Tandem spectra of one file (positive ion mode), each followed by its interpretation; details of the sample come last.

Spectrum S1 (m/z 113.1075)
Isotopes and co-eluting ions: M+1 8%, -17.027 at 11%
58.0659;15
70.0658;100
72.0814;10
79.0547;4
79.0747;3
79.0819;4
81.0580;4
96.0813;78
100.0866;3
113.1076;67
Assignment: Ion C6H13N2+, likely [M+H]+ of C6H12N2; structure open. Retention 6.1 min. CE 35.
Peaks:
113.1076 = C6H13N2+ precursor
96.0813 = C6H10N+ (loss of NH3)
72.0814 = C4H10N+ (loss of C2H3N)
70.0658 = C4H8N+ (loss of C2H5N)
58.0659 = C3H8N+ (loss of C3H5N)

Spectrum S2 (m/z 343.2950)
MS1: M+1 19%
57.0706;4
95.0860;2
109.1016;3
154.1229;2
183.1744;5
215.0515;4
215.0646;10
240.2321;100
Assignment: C19H38N2O3, seen as [M+H]+. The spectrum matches Lauramidopropyl betaine, CCCCCCCCCCCC(=O)NCCC[N+](C)(C)CC(=O)[O-] (MSI level 2). Branching and double-bond position are not determined by this spectrum. Compound class: Carboxylic acids and derivatives. Retention 5.8 min. CE 35.
Peaks:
240.2321 = C15H30NO+ (loss of C4H9NO2)
183.1744 = C12H23O+ (loss of C7H16N2O2)
109.1016 = C8H13+
95.0860 = C7H11+
57.0706 = C4H9+

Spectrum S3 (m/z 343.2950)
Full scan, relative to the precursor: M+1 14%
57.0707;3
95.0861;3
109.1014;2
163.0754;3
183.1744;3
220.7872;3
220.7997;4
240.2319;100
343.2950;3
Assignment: Composition C19H39N2O3+; not identified further. Likely class: Carboxylic acids and derivatives. Retention 4.6 min. CE 35.
Peaks:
343.2950 = C19H39N2O3+ precursor
240.2319 = C15H30NO+ (loss of C4H9NO2)

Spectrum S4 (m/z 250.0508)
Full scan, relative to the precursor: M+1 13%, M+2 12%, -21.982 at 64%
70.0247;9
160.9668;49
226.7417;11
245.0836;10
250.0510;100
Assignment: Composition C7H17KNO4S+; not identified further. This ion alone may not settle the call. Retention 4.1 min. CE 35.
Peaks:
250.0510 = C7H17KNO4S+ precursor
160.9668 = C3H6KO3S+ (loss of C4H11NO)

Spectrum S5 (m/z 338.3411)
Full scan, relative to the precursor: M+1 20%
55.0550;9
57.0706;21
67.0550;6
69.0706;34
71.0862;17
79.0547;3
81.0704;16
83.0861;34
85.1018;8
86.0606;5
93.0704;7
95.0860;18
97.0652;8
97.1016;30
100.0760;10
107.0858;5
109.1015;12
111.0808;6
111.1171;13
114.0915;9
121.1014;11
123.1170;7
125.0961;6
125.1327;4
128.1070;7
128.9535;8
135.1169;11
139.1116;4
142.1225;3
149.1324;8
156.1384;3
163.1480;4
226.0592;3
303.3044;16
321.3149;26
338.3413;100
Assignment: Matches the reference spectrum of FA 22:1 amide: C22H43NO, ion [M+H]+. Compound class: fatty acid amide. Retention 7.0 min. CE 35.
Peaks:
338.3413 = C22H44NO+ precursor
321.3149 = C22H41O+ (loss of NH3)
163.1480 = C12H19+ (loss of C10H25NO)
156.1384 = C9H18NO+ (loss of C13H26)
149.1324 = C11H17+ (loss of C11H27NO)
142.1225 = C8H16NO+ (loss of C14H28)
139.1116 = C9H15O+ (loss of C13H29N)
135.1169 = C10H15+
128.1070 = C7H14NO+
125.1327 = C9H17+
125.0961 = C8H13O+
123.1170 = C9H15+
121.1014 = C9H13+
114.0915 = C6H12NO+
111.1171 = C8H15+
111.0808 = C7H11O+
109.1015 = C8H13+
107.0858 = C8H11+
100.0760 = C5H10NO+
97.1016 = C7H13+
97.0652 = C6H9O+
95.0860 = C7H11+
93.0704 = C7H9+
86.0606 = C4H8NO+
85.1018 = C6H13+
83.0861 = C6H11+
81.0704 = C6H9+
79.0547 = C6H7+
71.0862 = C5H11+
69.0706 = C5H9+
67.0550 = C5H7+
57.0706 = C4H9+
55.0550 = C4H7+

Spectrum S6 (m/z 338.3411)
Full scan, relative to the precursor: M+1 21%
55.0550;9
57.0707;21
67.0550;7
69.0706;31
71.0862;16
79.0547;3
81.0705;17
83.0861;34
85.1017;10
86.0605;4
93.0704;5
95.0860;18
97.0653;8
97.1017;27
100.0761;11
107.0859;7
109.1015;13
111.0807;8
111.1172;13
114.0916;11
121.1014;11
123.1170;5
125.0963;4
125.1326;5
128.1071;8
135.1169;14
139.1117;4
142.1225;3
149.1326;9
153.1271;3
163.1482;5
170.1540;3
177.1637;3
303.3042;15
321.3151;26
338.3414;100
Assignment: Lipid FA 22:1 amide (C22H43NO, [M+H]+), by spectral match. Class: fatty acid amide. Retention 4.2 min. CE 35.
Peaks:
338.3414 = C22H44NO+ precursor
321.3151 = C22H41O+ (loss of NH3)
177.1637 = C13H21+ (loss of C9H23NO)
170.1540 = C10H20NO+ (loss of C12H24)
163.1482 = C12H19+ (loss of C10H25NO)
149.1326 = C11H17+ (loss of C11H27NO)
142.1225 = C8H16NO+ (loss of C14H28)
139.1117 = C9H15O+ (loss of C13H29N)
135.1169 = C10H15+
128.1071 = C7H14NO+
125.1326 = C9H17+
125.0963 = C8H13O+
123.1170 = C9H15+
121.1014 = C9H13+
114.0916 = C6H12NO+
111.1172 = C8H15+
111.0807 = C7H11O+
109.1015 = C8H13+
107.0859 = C8H11+
100.0761 = C5H10NO+
97.1017 = C7H13+
97.0653 = C6H9O+
95.0860 = C7H11+
93.0704 = C7H9+
86.0605 = C4H8NO+
85.1017 = C6H13+
83.0861 = C6H11+
81.0705 = C6H9+
79.0547 = C6H7+
71.0862 = C5H11+
69.0706 = C5H9+
67.0550 = C5H7+
57.0707 = C4H9+
55.0550 = C4H7+

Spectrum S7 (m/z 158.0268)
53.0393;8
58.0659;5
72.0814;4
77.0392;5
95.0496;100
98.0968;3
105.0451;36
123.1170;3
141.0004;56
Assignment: Composition C6H8NO2S+; not identified further. Likely class: Benzene and substituted derivatives. Retention 8.4 min. CE 35.
Peaks:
141.0004 = C6H5O2S+ (loss of NH3)
95.0496 = C6H7O+ (loss of HNOS)
77.0392 = C6H5+ (loss of H3NO2S)
58.0659 = C3H8N+ (loss of C3O2S)
53.0393 = C4H5+ (loss of C2H3NO2S)

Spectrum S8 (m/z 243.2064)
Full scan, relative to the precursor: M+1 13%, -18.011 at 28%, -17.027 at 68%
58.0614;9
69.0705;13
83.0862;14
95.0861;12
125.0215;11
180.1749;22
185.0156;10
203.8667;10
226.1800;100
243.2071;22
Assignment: Composition C13H27N2O2+; not identified further. Retention 4.0 min. CE 35.
Peaks:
243.2071 = C13H27N2O2+ precursor
226.1800 = C13H24NO2+ (loss of NH3)
180.1749 = C12H22N+ (loss of CH5NO2)
95.0861 = C7H11+ (loss of C6H16N2O2)
83.0862 = C6H11+ (loss of C7H16N2O2)
69.0705 = C5H9+ (loss of C8H18N2O2)

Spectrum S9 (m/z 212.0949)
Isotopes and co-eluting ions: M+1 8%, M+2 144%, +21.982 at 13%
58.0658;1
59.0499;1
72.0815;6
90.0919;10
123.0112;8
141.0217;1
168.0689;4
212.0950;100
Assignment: Composition C7H18NO4S+; not identified further. Likely class: Organic sulfonic acids and derivatives. Retention 4.3 min. CE 35.
Peaks:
212.0950 = C7H18NO4S+ precursor
168.0689 = C5H14NO3S+ (loss of C2H4O)
141.0217 = C3H9O4S+ (loss of C4H9N)
123.0112 = C3H7O3S+ (loss of C4H11NO)
90.0919 = C4H12NO+ (loss of C3H6O3S)
72.0815 = C4H10N+ (loss of C3H8O4S)
59.0499 = C3H7O+ (loss of C4H11NO3S)
58.0658 = C3H8N+ (loss of C4H10O4S)

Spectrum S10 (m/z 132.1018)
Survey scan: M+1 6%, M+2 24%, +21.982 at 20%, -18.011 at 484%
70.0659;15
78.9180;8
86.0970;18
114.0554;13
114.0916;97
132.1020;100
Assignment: Ion C6H14NO2+, likely [M+H]+ of C6H13NO2; structure open. Retention 2.7 min. CE 35.
Possible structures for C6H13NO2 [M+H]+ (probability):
37% 4-(2-Hydroxyethyl)morpholine, OCCN1CCOCC1
63% not listed
Peaks:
132.1020 = C6H14NO2+ precursor
114.0916 = C6H12NO+ (loss of H2O)
86.0970 = C5H12N+ (loss of CH2O2)
70.0659 = C4H8N+ (loss of C2H6O2)

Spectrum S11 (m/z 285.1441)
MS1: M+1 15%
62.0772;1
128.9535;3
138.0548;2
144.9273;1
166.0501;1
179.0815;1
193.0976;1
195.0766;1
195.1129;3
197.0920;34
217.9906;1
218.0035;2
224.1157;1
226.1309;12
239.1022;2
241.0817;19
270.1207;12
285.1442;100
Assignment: [M+H]+ of Palythene (C13H20N2O5); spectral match. CC=CNC1=C(OC)C(=NCC(=O)O)CC(O)(CO)C1 Alternative with the same formula: CCC=NC1=C(OC)C(=NCC(=O)O)CC(O)(CO)C1. Belongs to Organic acids and derivatives / Carboxylic acids and derivatives. Retention 7.4 min. CE 35.
Peaks:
285.1442 = C13H21N2O5+ precursor
241.0817 = C10H13N2O5+ (loss of C3H8)
226.1309 = C11H18N2O3+•
197.0920 = C9H13N2O3+ (loss of C4H8O2)
195.1129 = C10H15N2O2+ (loss of C3H6O3)
179.0815 = C9H11N2O2+ (loss of C4H10O3)
138.0548 = C7H8NO2+ (loss of C6H13NO3)

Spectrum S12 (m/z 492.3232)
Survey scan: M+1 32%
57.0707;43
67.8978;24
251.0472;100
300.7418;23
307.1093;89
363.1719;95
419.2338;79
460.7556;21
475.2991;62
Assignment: Ion C28H47NO4P+, likely [M+NH4]+ of C28H43O4P; structure open. Likely class: Organic phosphoric acids and derivatives. Retention 7.6 min. CE 35.
Possible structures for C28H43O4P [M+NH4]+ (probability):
54% bis(2,4-ditert-butylphenyl) hydrogen phosphate, CC(C)(C)c1ccc(OP(=O)(O)Oc2ccc(C(C)(C)C)cc2C(C)(C)C)c(C(C)(C)C)c1
4% bis(2,6-ditert-butylphenyl) hydrogen phosphate, CC(C)(C)c1cccc(C(C)(C)C)c1OP(=O)(O)Oc1c(C(C)(C)C)cccc1C(C)(C)C
3% bis(3,5-ditert-butylphenyl) hydrogen phosphate, CC(C)(C)c1cc(OP(=O)(O)Oc2cc(C(C)(C)C)cc(C(C)(C)C)c2)cc(C(C)(C)C)c1
39% not listed
Peaks:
475.2991 = C28H44O4P+ (loss of NH3)
363.1719 = C20H28O4P+ (loss of C8H19N)
307.1093 = C16H20O4P+ (loss of C12H27N)
251.0472 = C12H12O4P+
57.0707 = C4H9+

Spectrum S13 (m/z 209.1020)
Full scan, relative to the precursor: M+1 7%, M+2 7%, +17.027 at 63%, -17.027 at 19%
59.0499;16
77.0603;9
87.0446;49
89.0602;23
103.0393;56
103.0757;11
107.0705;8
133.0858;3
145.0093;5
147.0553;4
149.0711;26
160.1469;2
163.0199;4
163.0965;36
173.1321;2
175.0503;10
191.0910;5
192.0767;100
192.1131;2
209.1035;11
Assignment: Composition C9H13N4O2+; not identified further. Retention 4.5 min. CE 35.
Peaks:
209.1035 = C9H13N4O2+ precursor
192.0767 = C9H10N3O2+ (loss of NH3)
149.0711 = C8H9N2O+ (loss of CH4N2O)
147.0553 = C8H7N2O+ (loss of CH6N2O)
103.0757 = C5H11O2+ (loss of C4H2N4)
87.0446 = C4H7O2+ (loss of C5H6N4)
77.0603 = C3H9O2+ (loss of C6H4N4)
59.0499 = C3H7O+ (loss of C6H6N4O)

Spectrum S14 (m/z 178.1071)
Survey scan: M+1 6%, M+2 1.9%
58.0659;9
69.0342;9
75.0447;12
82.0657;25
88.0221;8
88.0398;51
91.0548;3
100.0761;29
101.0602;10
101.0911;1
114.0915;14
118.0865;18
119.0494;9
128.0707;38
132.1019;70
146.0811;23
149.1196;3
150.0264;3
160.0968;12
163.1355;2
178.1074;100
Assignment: Ion C7H16NO4+, likely [M+H]+ of C7H15NO4; structure open. Likely class: Carboxylic acids and derivatives. Retention 8.7 min. CE 35.
Peaks:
178.1074 = C7H16NO4+ precursor
160.0968 = C7H14NO3+ (loss of H2O)
146.0811 = C6H12NO3+ (loss of CH4O)
132.1019 = C6H14NO2+ (loss of CH2O2)
128.0707 = C6H10NO2+ (loss of CH6O2)
118.0865 = C5H12NO2+ (loss of C2H4O2)
114.0915 = C6H12NO+ (loss of CH2O2 + H2O)
101.0602 = C5H9O2+ (loss of C2H7NO2)
100.0761 = C5H10NO+ (loss of C2H6O3)
88.0398 = C3H6NO2+ (loss of C4H10O2)
82.0657 = C5H8N+ (loss of C2H8O4)
75.0447 = C3H7O2+ (loss of C4H9NO2)
69.0342 = C4H5O+ (loss of C3H11NO3)
58.0659 = C3H8N+ (loss of C4H8O4)

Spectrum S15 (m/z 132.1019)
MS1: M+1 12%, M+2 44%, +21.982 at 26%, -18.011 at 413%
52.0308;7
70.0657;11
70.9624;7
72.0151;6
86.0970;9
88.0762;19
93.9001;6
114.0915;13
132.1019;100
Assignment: Ion C6H14NO2+, likely [M+H]+ of C6H13NO2; structure open. Retention 3.9 min. CE 35.
Possible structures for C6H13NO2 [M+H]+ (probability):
8% 3-(3-hydroxypropylamino)propanal, O=CCCNCCCO
6% 4-(2-Hydroxyethyl)morpholine, OCCN1CCOCC1
86% not listed
Peaks:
132.1019 = C6H14NO2+ precursor
114.0915 = C6H12NO+ (loss of H2O)
88.0762 = C4H10NO+ (loss of C2H4O)
86.0970 = C5H12N+ (loss of CH2O2)
70.0657 = C4H8N+ (loss of C2H6O2)

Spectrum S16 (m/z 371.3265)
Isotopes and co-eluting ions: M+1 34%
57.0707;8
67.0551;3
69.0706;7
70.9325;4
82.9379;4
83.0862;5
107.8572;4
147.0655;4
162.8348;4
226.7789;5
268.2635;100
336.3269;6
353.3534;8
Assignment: Composition C21H43N2O3+; not identified further. Retention 6.3 min. CE 35.
Peaks:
268.2635 = C17H34NO+ (loss of C4H9NO2)
83.0862 = C6H11+
69.0706 = C5H9+
57.0707 = C4H9+

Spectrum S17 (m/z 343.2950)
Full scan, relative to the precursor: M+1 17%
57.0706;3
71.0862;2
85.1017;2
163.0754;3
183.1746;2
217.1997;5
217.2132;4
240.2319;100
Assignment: Composition C19H39N2O3+; not identified further. Likely class: Carboxylic acids and derivatives. Retention 3.6 min. CE 35.
Peaks:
240.2319 = C15H30NO+ (loss of C4H9NO2)

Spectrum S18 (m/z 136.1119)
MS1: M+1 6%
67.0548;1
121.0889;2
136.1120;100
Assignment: Composition C9H14N+; not identified further. Retention 8.7 min. CE 35.
Peaks:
136.1120 = C9H14N+ precursor
121.0889 = C8H11N+•
67.0548 = C5H7+ (loss of C4H7N)

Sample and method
MS platform: Q Exactive
Run type: blank
Method: HILIC positive mode DDA
Study: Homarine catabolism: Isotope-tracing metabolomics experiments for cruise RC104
